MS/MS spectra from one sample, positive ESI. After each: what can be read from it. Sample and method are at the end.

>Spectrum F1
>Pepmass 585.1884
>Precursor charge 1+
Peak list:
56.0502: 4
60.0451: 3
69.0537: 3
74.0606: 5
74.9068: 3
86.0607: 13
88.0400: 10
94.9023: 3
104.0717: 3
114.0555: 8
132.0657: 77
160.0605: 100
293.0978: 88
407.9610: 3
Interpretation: Main product ions: 160.0605 C6H10NO4+, 132.0657 C5H10NO3+, 86.0607 C4H8NO+. The ion is C20H33N4O16+. Likely class: Carboxylic acids and derivatives. RT = 1.0 min

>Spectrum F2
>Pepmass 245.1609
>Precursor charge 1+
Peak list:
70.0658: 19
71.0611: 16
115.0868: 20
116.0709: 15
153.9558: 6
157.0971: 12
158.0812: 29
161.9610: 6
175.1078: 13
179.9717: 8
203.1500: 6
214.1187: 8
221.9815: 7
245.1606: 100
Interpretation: Peaks explained: 158.0812 C7H12NO3+, 115.0868 C5H11N2O+. C10H21N4O3+; most likely C10H20N4O3 as [M+H]+. No structure assigned. Likely class: Carboxylic acids and derivatives. RT = 2.0 min.
Candidates for C10H20N4O3 [M+H]+, with the chance of each: CN=C(NC)NCCCC(NC(C)=O)C(=O)O (in silico) 0.22 | none of these 0.78

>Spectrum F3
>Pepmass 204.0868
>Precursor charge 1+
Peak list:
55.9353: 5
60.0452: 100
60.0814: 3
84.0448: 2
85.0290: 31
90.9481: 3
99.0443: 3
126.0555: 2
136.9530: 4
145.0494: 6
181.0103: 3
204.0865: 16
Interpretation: Fragment formulas: 145.0494 C6H9O4+, 85.0290 C4H5O2+, 60.0452 C2H6NO+. The ion is C8H14NO5+. RT = 2.3 min.
Candidates, with the chance of each: N-Acetyl-glucopyranosylamine, CC(=O)NC1OC(CO)C(O)C(O)C1O as [M+H-H2O]+ 0.10 | CC(=O)NC1=CC(O)C(O)C(CO)O1 as [M+H]+ 0.06 | none of these 0.84

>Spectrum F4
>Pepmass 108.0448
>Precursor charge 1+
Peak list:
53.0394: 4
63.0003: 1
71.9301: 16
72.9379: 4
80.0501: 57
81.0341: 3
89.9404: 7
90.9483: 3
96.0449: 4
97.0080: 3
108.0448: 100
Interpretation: The ion is C6H6NO+. RT = 4.6 min

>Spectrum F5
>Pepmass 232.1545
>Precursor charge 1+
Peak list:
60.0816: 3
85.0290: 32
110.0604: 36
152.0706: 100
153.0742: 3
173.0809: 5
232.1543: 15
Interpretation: Fragments: 152.0706 C8H10NO2+, 110.0604 C6H8NO+, 85.0290 C4H5O2+. The ion is C11H22NO4+. Likely class: Fatty Acyls. RT = 4.8 min

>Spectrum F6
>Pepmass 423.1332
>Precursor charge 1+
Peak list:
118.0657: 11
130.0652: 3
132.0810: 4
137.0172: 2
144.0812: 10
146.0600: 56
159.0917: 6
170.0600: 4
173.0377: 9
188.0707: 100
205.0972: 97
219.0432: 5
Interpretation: C18H23N4O6S+; most likely C18H22N4O6S as [M+H]+. No structure assigned. Likely class: Polypeptides. RT = 4.9 min.
Candidates for C18H22N4O6S [M+H]+, with the chance of each: NC(CS)C(=O)NC(CC(=O)O)C(=O)NC(Cc1c[nH]c2ccccc12)C(=O)O 0.46 | NC(CC(=O)O)C(=O)NC(CS)C(=O)NC(Cc1c[nH]c2ccccc12)C(=O)O 0.09 | none of these 0.45

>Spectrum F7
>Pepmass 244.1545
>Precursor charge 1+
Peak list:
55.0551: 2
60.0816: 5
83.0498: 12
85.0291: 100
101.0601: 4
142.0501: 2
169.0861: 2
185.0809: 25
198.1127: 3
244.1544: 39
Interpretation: Main product ions: 185.0809 C9H13O4+, 85.0291 C4H5O2+, 83.0498 C5H7O+, 60.0816 C3H10N+. The ion is C12H22NO4+. Likely class: Fatty Acyls. RT = 4.9 min

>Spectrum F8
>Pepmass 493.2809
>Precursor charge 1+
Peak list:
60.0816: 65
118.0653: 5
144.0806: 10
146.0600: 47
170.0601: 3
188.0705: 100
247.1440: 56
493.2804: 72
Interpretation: Fragments: 188.0705 C11H10NO2+, 146.0600 C9H8NO+, 144.0806 C10H10N+, 60.0816 C3H10N+. The ion is C28H37N4O4+. RT = 5.0 min

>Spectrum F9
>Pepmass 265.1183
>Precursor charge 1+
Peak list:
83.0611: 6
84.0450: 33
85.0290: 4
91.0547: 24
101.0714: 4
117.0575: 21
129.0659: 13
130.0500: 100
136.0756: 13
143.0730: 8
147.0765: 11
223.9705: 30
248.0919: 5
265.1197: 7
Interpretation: Fragment formulas: 130.0500 C5H8NO3+, 91.0547 C7H7+, 84.0450 C4H6NO+. The ion is C13H17N2O4+. Likely class: Carboxylic acids and derivatives. RT = 5.2 min

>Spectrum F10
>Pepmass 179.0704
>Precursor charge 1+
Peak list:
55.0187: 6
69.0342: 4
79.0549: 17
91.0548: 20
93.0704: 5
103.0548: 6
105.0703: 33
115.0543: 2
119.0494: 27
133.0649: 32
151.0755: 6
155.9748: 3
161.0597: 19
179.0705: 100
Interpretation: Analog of 1-acetyl-2,4-dimethoxybenzene (COc1ccc(C(C)=O)c(OC)c1); mass difference -2.0157, -H2. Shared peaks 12, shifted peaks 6. Formula C10H10O3, [M+H]+. Treat the relationship as a lead only. RT = 5.4 min

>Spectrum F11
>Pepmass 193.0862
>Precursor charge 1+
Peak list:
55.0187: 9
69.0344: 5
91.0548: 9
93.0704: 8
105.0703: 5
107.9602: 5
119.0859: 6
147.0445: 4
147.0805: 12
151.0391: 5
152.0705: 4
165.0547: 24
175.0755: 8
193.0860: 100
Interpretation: Assigned ions: 165.0547 C9H9O3+, 147.0805 C10H11O+, 55.0187 C3H3O+. The ion is C11H13O3+. Possibly formed in the source. RT = 5.4 min

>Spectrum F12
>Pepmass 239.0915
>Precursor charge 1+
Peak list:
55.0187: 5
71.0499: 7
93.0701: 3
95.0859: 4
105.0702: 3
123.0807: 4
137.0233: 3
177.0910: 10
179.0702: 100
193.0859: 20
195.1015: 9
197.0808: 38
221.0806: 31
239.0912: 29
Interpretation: Fragments: 197.0808 C10H13O4+, 193.0859 C11H13O3+, 179.0702 C10H11O3+, 177.0910 C11H13O2+. The ion is C12H15O5+. RT = 5.7 min

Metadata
Organism: Homo sapiens
Study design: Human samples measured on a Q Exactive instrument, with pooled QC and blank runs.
Run details: method: Q Exactive
Dataset: data grenoble-08-06-2020-blabla
Accession: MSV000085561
